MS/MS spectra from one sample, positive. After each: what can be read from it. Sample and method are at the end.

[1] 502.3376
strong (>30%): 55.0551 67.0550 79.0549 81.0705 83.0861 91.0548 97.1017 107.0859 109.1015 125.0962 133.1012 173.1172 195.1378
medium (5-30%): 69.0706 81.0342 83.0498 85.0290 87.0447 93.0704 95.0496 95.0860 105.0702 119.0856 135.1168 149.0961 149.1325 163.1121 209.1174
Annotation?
C26H48NO8+; most likely C26H44O8 as [M+NH4]+. No structure assigned. Confidence 0.92. CE 27.5.
Fragment ions: m/z 209.1174 C12H17O3+; m/z 195.1378 C12H19O2+; m/z 173.1172 C9H17O3+; m/z 163.1121 C11H15O+; m/z 149.1325 C11H17+; m/z 149.0961 C10H13O+; m/z 135.1168 C10H15+; m/z 133.1012 C10H13+; m/z 125.0962 C8H13O+; m/z 119.0856 C9H11+; m/z 109.1015 C8H13+; m/z 107.0859 C8H11+; m/z 105.0702 C8H9+; m/z 97.1017 C7H13+; m/z 95.0860 C7H11+; m/z 95.0496 C6H7O+; m/z 93.0704 C7H9+; m/z 91.0548 C7H7+; m/z 87.0447 C4H7O2+; m/z 85.0290 C4H5O2+; m/z 83.0861 C6H11+; m/z 83.0498 C5H7O+; m/z 81.0705 C6H9+; m/z 81.0342 C5H5O+; m/z 79.0549 C6H7+; m/z 69.0706 C5H9+; m/z 67.0550 C5H7+; m/z 55.0551 C4H7+

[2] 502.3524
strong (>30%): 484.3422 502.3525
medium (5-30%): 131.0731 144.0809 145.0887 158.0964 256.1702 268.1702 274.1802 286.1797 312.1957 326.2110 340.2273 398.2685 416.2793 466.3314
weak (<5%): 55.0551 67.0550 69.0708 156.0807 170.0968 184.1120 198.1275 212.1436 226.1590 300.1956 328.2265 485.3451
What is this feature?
Composition C30H48NO5+; not identified further. Confidence 0.98. CE 27.5.
Fragment ions: m/z 502.3525 C30H48NO5+ (precursor); m/z 484.3422 C30H46NO4+ (loss of H2O); m/z 466.3314 C30H44NO3+ (loss of 2 H2O); m/z 416.2793 C25H38NO4+ (loss of C5H10O); m/z 398.2685 C25H36NO3+ (loss of C5H12O2); m/z 340.2273 C22H30NO2+ (loss of C8H18O3); m/z 328.2265 C21H30NO2+ (loss of C9H18O3); m/z 326.2110 C21H28NO2+ (loss of C9H20O3); m/z 312.1957 C20H26NO2+ (loss of C10H22O3); m/z 286.1797 C18H24NO2+; m/z 274.1802 C17H24NO2+; m/z 268.1702 C18H22NO+; m/z 256.1702 C17H22NO+; m/z 212.1436 C15H18N+; m/z 198.1275 C14H16N+; m/z 184.1120 C13H14N+; m/z 158.0964 C11H12N+; m/z 144.0809 C10H10N+

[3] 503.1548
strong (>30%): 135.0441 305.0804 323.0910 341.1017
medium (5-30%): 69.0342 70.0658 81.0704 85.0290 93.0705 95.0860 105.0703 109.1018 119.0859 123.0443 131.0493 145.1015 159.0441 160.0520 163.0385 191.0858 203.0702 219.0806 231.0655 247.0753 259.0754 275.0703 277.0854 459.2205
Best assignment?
Formula only (level 4): C25H26O11, [M+H]+. CE 27.5.
Fragment ions: m/z 341.1017 C19H17O6+ (loss of C6H10O5); m/z 323.0910 C19H15O5+ (loss of C6H12O6); m/z 305.0804 C19H13O4+ (loss of C6H14O7); m/z 277.0854 C18H13O3+; m/z 275.0703 C18H11O3+; m/z 259.0754 C18H11O2+; m/z 247.0753 C17H11O2+; m/z 231.0655 C13H11O4+; m/z 219.0806 C16H11O+; m/z 203.0702 C12H11O3+; m/z 191.0858 C15H11+; m/z 163.0385 C9H7O3+; m/z 159.0441 C10H7O2+; m/z 145.1015 C11H13+; m/z 135.0441 C8H7O2+; m/z 131.0493 C9H7O+; m/z 123.0443 C7H7O2+; m/z 119.0859 C9H11+; m/z 109.1018 C8H13+; m/z 105.0703 C8H9+; m/z 95.0860 C7H11+; m/z 93.0705 C7H9+; m/z 85.0290 C4H5O2+; m/z 81.0704 C6H9+; m/z 69.0342 C4H5O+

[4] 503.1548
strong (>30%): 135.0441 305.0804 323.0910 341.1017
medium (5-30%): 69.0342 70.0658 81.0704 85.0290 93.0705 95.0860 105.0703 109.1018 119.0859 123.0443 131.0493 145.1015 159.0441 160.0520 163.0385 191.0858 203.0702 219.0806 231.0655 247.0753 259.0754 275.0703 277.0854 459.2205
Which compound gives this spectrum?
Best formula C25H26O11 as [M+H]+; not identified further. CE 27.5.
Fragment ions: m/z 341.1017 C19H17O6+ (loss of C6H10O5); m/z 323.0910 C19H15O5+ (loss of C6H12O6); m/z 305.0804 C19H13O4+ (loss of C6H14O7); m/z 277.0854 C18H13O3+; m/z 275.0703 C18H11O3+; m/z 259.0754 C18H11O2+; m/z 247.0753 C17H11O2+; m/z 231.0655 C13H11O4+; m/z 219.0806 C16H11O+; m/z 203.0702 C12H11O3+; m/z 191.0858 C15H11+; m/z 163.0385 C9H7O3+; m/z 159.0441 C10H7O2+; m/z 145.1015 C11H13+; m/z 135.0441 C8H7O2+; m/z 131.0493 C9H7O+; m/z 123.0443 C7H7O2+; m/z 119.0859 C9H11+; m/z 109.1018 C8H13+; m/z 105.0703 C8H9+; m/z 95.0860 C7H11+; m/z 93.0705 C7H9+; m/z 85.0290 C4H5O2+; m/z 81.0704 C6H9+; m/z 69.0342 C4H5O+

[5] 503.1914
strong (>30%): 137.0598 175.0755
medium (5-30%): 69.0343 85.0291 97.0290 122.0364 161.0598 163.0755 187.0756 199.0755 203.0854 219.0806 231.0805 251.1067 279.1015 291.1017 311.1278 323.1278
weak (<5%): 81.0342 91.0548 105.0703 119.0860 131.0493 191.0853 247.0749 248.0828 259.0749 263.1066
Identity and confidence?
Composition C26H31O10+; not identified further. Confidence 1.00. CE 27.5.
Fragment ions: m/z 323.1278 C20H19O4+ (loss of C6H12O6); m/z 311.1278 C19H19O4+ (loss of C7H12O6); m/z 291.1017 C19H15O3+; m/z 279.1015 C18H15O3+; m/z 259.0749 C18H11O2+; m/z 251.1067 C17H15O2+; m/z 247.0749 C17H11O2+; m/z 231.0805 C17H11O+; m/z 219.0806 C16H11O+; m/z 203.0854 C16H11+; m/z 199.0755 C13H11O2+; m/z 191.0853 C15H11+; m/z 187.0756 C12H11O2+; m/z 175.0755 C11H11O2+; m/z 163.0755 C10H11O2+; m/z 161.0598 C10H9O2+; m/z 137.0598 C8H9O2+; m/z 131.0493 C9H7O+; m/z 97.0290 C5H5O2+; m/z 91.0548 C7H7+; m/z 85.0291 C4H5O2+; m/z 69.0343 C4H5O+

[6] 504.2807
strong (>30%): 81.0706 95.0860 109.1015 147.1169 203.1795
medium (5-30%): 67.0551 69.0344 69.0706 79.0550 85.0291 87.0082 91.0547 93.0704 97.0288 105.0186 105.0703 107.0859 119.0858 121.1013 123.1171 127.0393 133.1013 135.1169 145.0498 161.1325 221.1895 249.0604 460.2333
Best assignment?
C24H42NO10+; most likely C24H38O10 as [M+NH4]+. No structure assigned. Confidence 0.98. CE 27.5.
Fragment ions: m/z 249.0604 C9H13O8+; m/z 221.1895 C15H25O+; m/z 203.1795 C15H23+; m/z 161.1325 C12H17+; m/z 147.1169 C11H15+; m/z 145.0498 C6H9O4+; m/z 135.1169 C10H15+; m/z 133.1013 C10H13+; m/z 127.0393 C6H7O3+; m/z 123.1171 C9H15+; m/z 121.1013 C9H13+; m/z 119.0858 C9H11+; m/z 109.1015 C8H13+; m/z 107.0859 C8H11+; m/z 105.0703 C8H9+; m/z 105.0186 C3H5O4+; m/z 97.0288 C5H5O2+; m/z 95.0860 C7H11+; m/z 93.0704 C7H9+; m/z 91.0547 C7H7+; m/z 87.0082 C3H3O3+; m/z 85.0291 C4H5O2+; m/z 81.0706 C6H9+; m/z 79.0550 C6H7+; m/z 69.0706 C5H9+; m/z 69.0344 C4H5O+; m/z 67.0551 C5H7+

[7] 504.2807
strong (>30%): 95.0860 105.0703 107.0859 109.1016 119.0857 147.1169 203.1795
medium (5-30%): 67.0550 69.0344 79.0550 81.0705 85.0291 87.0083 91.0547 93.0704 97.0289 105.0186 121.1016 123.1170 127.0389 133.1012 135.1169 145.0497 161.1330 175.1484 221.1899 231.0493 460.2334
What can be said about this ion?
C24H42NO10+; most likely C24H38O10 as [M+NH4]+. No structure assigned. Confidence 0.98. CE 27.5.
Fragment ions: m/z 231.0493 C9H11O7+; m/z 221.1899 C15H25O+; m/z 203.1795 C15H23+; m/z 175.1484 C13H19+; m/z 161.1330 C12H17+; m/z 147.1169 C11H15+; m/z 145.0497 C6H9O4+; m/z 135.1169 C10H15+; m/z 133.1012 C10H13+; m/z 127.0389 C6H7O3+; m/z 123.1170 C9H15+; m/z 121.1016 C9H13+; m/z 119.0857 C9H11+; m/z 109.1016 C8H13+; m/z 107.0859 C8H11+; m/z 105.0703 C8H9+; m/z 105.0186 C3H5O4+; m/z 97.0289 C5H5O2+; m/z 95.0860 C7H11+; m/z 93.0704 C7H9+; m/z 91.0547 C7H7+; m/z 87.0083 C3H3O3+; m/z 85.0291 C4H5O2+; m/z 81.0705 C6H9+; m/z 79.0550 C6H7+; m/z 69.0344 C4H5O+; m/z 67.0550 C5H7+

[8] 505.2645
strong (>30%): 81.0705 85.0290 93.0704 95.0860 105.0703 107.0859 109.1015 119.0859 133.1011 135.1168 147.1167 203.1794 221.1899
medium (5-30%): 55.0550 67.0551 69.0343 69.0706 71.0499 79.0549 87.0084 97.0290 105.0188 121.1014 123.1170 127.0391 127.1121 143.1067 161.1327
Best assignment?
Composition C24H41O11+; not identified further. Confidence 1.00. CE 27.5.
Fragment ions: m/z 221.1899 C15H25O+; m/z 203.1794 C15H23+; m/z 161.1327 C12H17+; m/z 147.1167 C11H15+; m/z 143.1067 C8H15O2+; m/z 135.1168 C10H15+; m/z 133.1011 C10H13+; m/z 127.1121 C8H15O+; m/z 127.0391 C6H7O3+; m/z 123.1170 C9H15+; m/z 121.1014 C9H13+; m/z 119.0859 C9H11+; m/z 109.1015 C8H13+; m/z 107.0859 C8H11+; m/z 105.0703 C8H9+; m/z 105.0188 C3H5O4+; m/z 97.0290 C5H5O2+; m/z 95.0860 C7H11+; m/z 93.0704 C7H9+; m/z 87.0084 C3H3O3+; m/z 85.0290 C4H5O2+; m/z 81.0705 C6H9+; m/z 79.0549 C6H7+; m/z 71.0499 C4H7O+; m/z 69.0706 C5H9+; m/z 69.0343 C4H5O+; m/z 67.0551 C5H7+; m/z 55.0550 C4H7+

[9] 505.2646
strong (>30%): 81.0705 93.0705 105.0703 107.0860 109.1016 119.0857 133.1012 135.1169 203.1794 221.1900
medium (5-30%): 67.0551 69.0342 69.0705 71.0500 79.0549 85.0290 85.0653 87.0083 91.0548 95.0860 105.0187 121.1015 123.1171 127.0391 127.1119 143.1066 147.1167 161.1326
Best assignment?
C24H41O11+; most likely C24H40O11 as [M+H]+. No structure assigned. Confidence 0.92. CE 27.5.
Fragment ions: m/z 221.1900 C15H25O+; m/z 203.1794 C15H23+; m/z 161.1326 C12H17+; m/z 147.1167 C11H15+; m/z 143.1066 C8H15O2+; m/z 135.1169 C10H15+; m/z 133.1012 C10H13+; m/z 127.1119 C8H15O+; m/z 127.0391 C6H7O3+; m/z 123.1171 C9H15+; m/z 121.1015 C9H13+; m/z 119.0857 C9H11+; m/z 109.1016 C8H13+; m/z 107.0860 C8H11+; m/z 105.0703 C8H9+; m/z 105.0187 C3H5O4+; m/z 95.0860 C7H11+; m/z 93.0705 C7H9+; m/z 91.0548 C7H7+; m/z 87.0083 C3H3O3+; m/z 85.0653 C5H9O+; m/z 85.0290 C4H5O2+; m/z 81.0705 C6H9+; m/z 79.0549 C6H7+; m/z 71.0500 C4H7O+; m/z 69.0705 C5H9+; m/z 69.0342 C4H5O+; m/z 67.0551 C5H7+

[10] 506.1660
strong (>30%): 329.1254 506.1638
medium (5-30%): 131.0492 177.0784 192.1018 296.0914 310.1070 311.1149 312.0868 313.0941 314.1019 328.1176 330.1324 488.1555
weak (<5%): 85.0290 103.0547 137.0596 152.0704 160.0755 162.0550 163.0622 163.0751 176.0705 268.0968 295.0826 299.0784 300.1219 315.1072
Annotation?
Level 4: C24H28NO11+. CE 27.5.
Fragment ions: m/z 506.1638 C24H28NO11+ (precursor); m/z 488.1555 C24H26NO10+ (loss of H2O); m/z 329.1254 C18H19NO5+•; m/z 328.1176 C18H18NO5+ (loss of C6H10O6); m/z 314.1019 C17H16NO5+ (loss of C7H12O6); m/z 313.0941 C17H15NO5+•; m/z 312.0868 C17H14NO5+ (loss of C7H14O6); m/z 311.1149 C18H17NO4+•; m/z 310.1070 C18H16NO4+ (loss of C6H12O7); m/z 296.0914 C17H14NO4+; m/z 268.0968 C16H14NO3+; m/z 192.1018 C11H14NO2+; m/z 177.0784 C10H11NO2+•; m/z 176.0705 C10H10NO2+; m/z 163.0751 C10H11O2+; m/z 162.0550 C9H8NO2+; m/z 160.0755 C10H10NO+; m/z 152.0704 C8H10NO2+; m/z 137.0596 C8H9O2+; m/z 131.0492 C9H7O+; m/z 103.0547 C8H7+; m/z 85.0290 C4H5O2+

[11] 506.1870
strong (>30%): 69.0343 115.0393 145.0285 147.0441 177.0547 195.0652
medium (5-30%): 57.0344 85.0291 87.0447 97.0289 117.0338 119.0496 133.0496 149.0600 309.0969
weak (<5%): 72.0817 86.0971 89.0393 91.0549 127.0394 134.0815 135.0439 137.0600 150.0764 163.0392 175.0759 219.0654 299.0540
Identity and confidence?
C21H32NO13+; most likely C21H28O13 as [M+NH4]+. No structure assigned. Confidence 0.99. CE 27.5.
Fragment ions: m/z 309.0969 C15H17O7+ (loss of C6H15NO6); m/z 219.0654 C12H11O4+; m/z 195.0652 C10H11O4+; m/z 177.0547 C10H9O3+; m/z 175.0759 C11H11O2+; m/z 150.0764 C5H12NO4+; m/z 149.0600 C9H9O2+; m/z 147.0441 C9H7O2+; m/z 145.0285 C9H5O2+; m/z 133.0496 C5H9O4+; m/z 127.0394 C6H7O3+; m/z 119.0496 C8H7O+; m/z 117.0338 C8H5O+; m/z 115.0393 C5H7O3+; m/z 97.0289 C5H5O2+; m/z 87.0447 C4H7O2+; m/z 85.0291 C4H5O2+; m/z 69.0343 C4H5O+; m/z 57.0344 C3H5O+
Candidates for C21H28O13 [M+NH4]+, with the chance of each: COc1cc(C=CC(=O)O)ccc1OC1OC(CO)C(O)C(O)C1OC1OCC(O)(CO)C1O, p=9%; COc1cc(C=CC(=O)O)ccc1OC1OC(COC2OCC(O)(CO)C2O)C(O)C(O)C1O (in silico), p=3%; other, p=88%

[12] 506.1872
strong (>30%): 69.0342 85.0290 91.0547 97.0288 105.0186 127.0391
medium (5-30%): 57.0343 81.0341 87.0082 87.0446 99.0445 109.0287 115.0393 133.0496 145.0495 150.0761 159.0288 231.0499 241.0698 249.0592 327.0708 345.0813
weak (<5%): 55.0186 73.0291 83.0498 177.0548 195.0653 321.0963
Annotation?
C21H32NO13+; most likely C21H28O13 as [M+NH4]+. No structure assigned. Confidence 0.99. CE 27.5.
Fragment ions: m/z 345.0813 C14H17O10+ (loss of C7H15NO3); m/z 327.0708 C14H15O9+ (loss of C7H17NO4); m/z 231.0499 C9H11O7+; m/z 195.0653 C10H11O4+; m/z 177.0548 C10H9O3+; m/z 159.0288 C6H7O5+; m/z 150.0761 C5H12NO4+; m/z 145.0495 C6H9O4+; m/z 133.0496 C5H9O4+; m/z 127.0391 C6H7O3+; m/z 115.0393 C5H7O3+; m/z 109.0287 C6H5O2+; m/z 105.0186 C3H5O4+; m/z 99.0445 C5H7O2+; m/z 97.0288 C5H5O2+; m/z 91.0547 C7H7+; m/z 87.0446 C4H7O2+; m/z 87.0082 C3H3O3+; m/z 85.0290 C4H5O2+; m/z 83.0498 C5H7O+; m/z 81.0341 C5H5O+; m/z 73.0291 C3H5O2+; m/z 69.0342 C4H5O+; m/z 57.0343 C3H5O+; m/z 55.0186 C3H3O+

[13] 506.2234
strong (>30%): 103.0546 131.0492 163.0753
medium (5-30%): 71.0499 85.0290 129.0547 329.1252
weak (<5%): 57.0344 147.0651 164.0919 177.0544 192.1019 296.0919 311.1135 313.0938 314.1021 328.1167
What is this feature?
C22H36NO12+; most likely C22H32O12 as [M+NH4]+. No structure assigned. Confidence 0.97. CE 27.5.
Fragment ions: m/z 192.1019 C11H14NO2+; m/z 163.0753 C10H11O2+; m/z 131.0492 C9H7O+; m/z 129.0547 C6H9O3+; m/z 103.0546 C8H7+; m/z 85.0290 C4H5O2+; m/z 71.0499 C4H7O+
Candidates for C22H32O12 [M+NH4]+, with the chance of each: COc1cc(C=CCO)ccc1OC1OC(COC2OC(C)C(O)C(O)C2O)C(O)C(O)C1O, p=19%; other, p=81%

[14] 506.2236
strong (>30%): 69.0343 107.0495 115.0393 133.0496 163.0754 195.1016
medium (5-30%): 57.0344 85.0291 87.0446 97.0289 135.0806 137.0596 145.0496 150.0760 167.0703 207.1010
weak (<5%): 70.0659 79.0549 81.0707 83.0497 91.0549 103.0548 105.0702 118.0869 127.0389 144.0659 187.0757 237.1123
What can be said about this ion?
C22H36NO12+; most likely C22H32O12 as [M+NH4]+. No structure assigned. Likely class: Organooxygen compounds. Confidence 0.94. CE 27.5.
Fragment ions: m/z 237.1123 C13H17O4+; m/z 207.1010 C12H15O3+; m/z 195.1016 C11H15O3+; m/z 167.0703 C9H11O3+; m/z 163.0754 C10H11O2+; m/z 150.0760 C5H12NO4+; m/z 145.0496 C6H9O4+; m/z 137.0596 C8H9O2+; m/z 135.0806 C9H11O+; m/z 133.0496 C5H9O4+; m/z 127.0389 C6H7O3+; m/z 115.0393 C5H7O3+; m/z 107.0495 C7H7O+; m/z 105.0702 C8H9+; m/z 97.0289 C5H5O2+; m/z 91.0549 C7H7+; m/z 87.0446 C4H7O2+; m/z 85.0291 C4H5O2+; m/z 79.0549 C6H7+; m/z 69.0343 C4H5O+; m/z 57.0344 C3H5O+
Candidates for C22H32O12 [M+NH4]+, with the chance of each: C=CCc1cc(OC)c(OC2OC(COC3OCC(O)(CO)C3O)C(O)C(O)C2O)c(OC)c1 (in silico), p=19%; other, p=81%

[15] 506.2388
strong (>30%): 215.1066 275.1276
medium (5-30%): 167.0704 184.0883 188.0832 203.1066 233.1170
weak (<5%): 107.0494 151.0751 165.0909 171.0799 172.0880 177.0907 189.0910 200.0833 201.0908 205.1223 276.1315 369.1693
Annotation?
C26H36NO9+; most likely C26H32O9 as [M+NH4]+. No structure assigned. Likely class: Aryltetralin lignans. Confidence 1.00. CE 27.5.
Fragment ions: m/z 369.1693 C22H25O5+ (loss of C4H11NO4); m/z 275.1276 C16H19O4+; m/z 233.1170 C14H17O3+; m/z 215.1066 C14H15O2+; m/z 203.1066 C13H15O2+; m/z 167.0704 C9H11O3+

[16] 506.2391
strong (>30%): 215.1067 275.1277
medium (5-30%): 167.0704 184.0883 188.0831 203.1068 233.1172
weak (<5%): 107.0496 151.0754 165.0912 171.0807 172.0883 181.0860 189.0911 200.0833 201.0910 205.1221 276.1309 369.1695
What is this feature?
C26H36NO9+; most likely C26H32O9 as [M+NH4]+. No structure assigned. Likely class: Aryltetralin lignans. Confidence 1.00. CE 27.5.
Fragment ions: m/z 369.1695 C22H25O5+ (loss of C4H11NO4); m/z 275.1277 C16H19O4+; m/z 233.1172 C14H17O3+; m/z 215.1067 C14H15O2+; m/z 203.1068 C13H15O2+; m/z 167.0704 C9H11O3+

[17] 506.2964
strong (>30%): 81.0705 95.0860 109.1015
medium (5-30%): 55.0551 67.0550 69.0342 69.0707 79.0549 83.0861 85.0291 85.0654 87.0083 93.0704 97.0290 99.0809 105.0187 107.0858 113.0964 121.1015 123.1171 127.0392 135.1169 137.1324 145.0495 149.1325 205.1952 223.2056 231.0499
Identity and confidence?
C24H44NO10+; most likely C24H40O10 as [M+NH4]+. No structure assigned. Confidence 0.95. CE 27.5.
Fragment ions: m/z 231.0499 C9H11O7+; m/z 223.2056 C15H27O+; m/z 205.1952 C15H25+; m/z 149.1325 C11H17+; m/z 145.0495 C6H9O4+; m/z 137.1324 C10H17+; m/z 135.1169 C10H15+; m/z 127.0392 C6H7O3+; m/z 123.1171 C9H15+; m/z 121.1015 C9H13+; m/z 113.0964 C7H13O+; m/z 109.1015 C8H13+; m/z 107.0858 C8H11+; m/z 105.0187 C3H5O4+; m/z 99.0809 C6H11O+; m/z 97.0290 C5H5O2+; m/z 95.0860 C7H11+; m/z 93.0704 C7H9+; m/z 87.0083 C3H3O3+; m/z 85.0654 C5H9O+; m/z 85.0291 C4H5O2+; m/z 83.0861 C6H11+; m/z 81.0705 C6H9+; m/z 79.0549 C6H7+; m/z 69.0707 C5H9+; m/z 69.0342 C4H5O+; m/z 67.0550 C5H7+; m/z 55.0551 C4H7+

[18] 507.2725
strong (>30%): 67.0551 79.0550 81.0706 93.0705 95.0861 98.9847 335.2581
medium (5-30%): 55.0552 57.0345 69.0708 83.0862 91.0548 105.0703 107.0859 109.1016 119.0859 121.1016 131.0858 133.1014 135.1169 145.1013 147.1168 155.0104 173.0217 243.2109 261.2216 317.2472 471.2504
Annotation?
[M+H]+ of LPG 18:3, C24H43O9P. Confidence 0.90. CE 27.5.
Fragment ions: m/z 471.2504 C24H40O7P+ (loss of 2 H2O); m/z 335.2581 C21H35O3+ (loss of C3H9O6P); m/z 317.2472 C21H33O2+ (loss of C3H11O7P); m/z 261.2216 C18H29O+; m/z 243.2109 C18H27+; m/z 173.0217 C3H10O6P+; m/z 155.0104 C3H8O5P+; m/z 147.1168 C11H15+; m/z 145.1013 C11H13+; m/z 135.1169 C10H15+; m/z 133.1014 C10H13+; m/z 131.0858 C10H11+; m/z 121.1016 C9H13+; m/z 119.0859 C9H11+; m/z 109.1016 C8H13+; m/z 107.0859 C8H11+; m/z 105.0703 C8H9+; m/z 98.9847 H4O4P+; m/z 95.0861 C7H11+; m/z 93.0705 C7H9+; m/z 91.0548 C7H7+; m/z 83.0862 C6H11+; m/z 81.0706 C6H9+; m/z 79.0550 C6H7+; m/z 69.0708 C5H9+; m/z 67.0551 C5H7+; m/z 57.0345 C3H5O+; m/z 55.0552 C4H7+

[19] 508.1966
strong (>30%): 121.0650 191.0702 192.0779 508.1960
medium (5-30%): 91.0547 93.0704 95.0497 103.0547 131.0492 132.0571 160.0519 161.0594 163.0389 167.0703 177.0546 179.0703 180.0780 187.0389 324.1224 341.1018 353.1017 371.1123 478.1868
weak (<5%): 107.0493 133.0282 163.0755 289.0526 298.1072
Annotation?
Composition C28H30NO8+; not identified further. Confidence 1.00. CE 27.5.
Fragment ions: m/z 508.1960 C28H30NO8+ (precursor); m/z 478.1868 C27H28NO7+ (loss of CH2O); m/z 371.1123 C20H19O7+ (loss of C8H11NO); m/z 353.1017 C20H17O6+ (loss of C8H13NO2); m/z 341.1018 C19H17O6+ (loss of C9H13NO2); m/z 298.1072 C17H16NO4+; m/z 192.0779 C11H12O3+•; m/z 191.0702 C11H11O3+; m/z 187.0389 C11H7O3+; m/z 180.0780 C10H12O3+•; m/z 179.0703 C10H11O3+; m/z 177.0546 C10H9O3+; m/z 167.0703 C9H11O3+; m/z 163.0755 C10H11O2+; m/z 163.0389 C9H7O3+; m/z 161.0594 C10H9O2+; m/z 160.0519 C10H8O2+•; m/z 133.0282 C8H5O2+; m/z 132.0571 C9H8O+•; m/z 131.0492 C9H7O+; m/z 121.0650 C8H9O+; m/z 107.0493 C7H7O+; m/z 103.0547 C8H7+; m/z 95.0497 C6H7O+; m/z 93.0704 C7H9+; m/z 91.0547 C7H7+

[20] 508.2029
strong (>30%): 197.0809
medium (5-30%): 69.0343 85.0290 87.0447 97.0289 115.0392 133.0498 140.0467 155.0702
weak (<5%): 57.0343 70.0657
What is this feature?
C21H34NO13+; most likely C21H30O13 as [M+NH4]+. No structure assigned. Confidence 0.99. CE 27.5.
Fragment ions: m/z 197.0809 C10H13O4+; m/z 155.0702 C8H11O3+; m/z 140.0467 C7H8O3+•; m/z 133.0498 C5H9O4+; m/z 115.0392 C5H7O3+; m/z 97.0289 C5H5O2+; m/z 87.0447 C4H7O2+; m/z 85.0290 C4H5O2+; m/z 69.0343 C4H5O+
Candidates for C21H30O13 [M+NH4]+, with the chance of each: COc1cc(C(C)=O)cc(OC)c1OC1OC(CO)C(O)C(O)C1OC1OCC(O)(CO)C1O (in silico), p=12%; COc1cc(C(C)=O)cc(OC)c1OC1OC(COC2OCC(O)(CO)C2O)C(O)C(O)C1O (in silico), p=10%; other, p=78%

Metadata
Species named by the depositors: Rostellularia procumbens
Mass spectrometer: Q Exactive
Project: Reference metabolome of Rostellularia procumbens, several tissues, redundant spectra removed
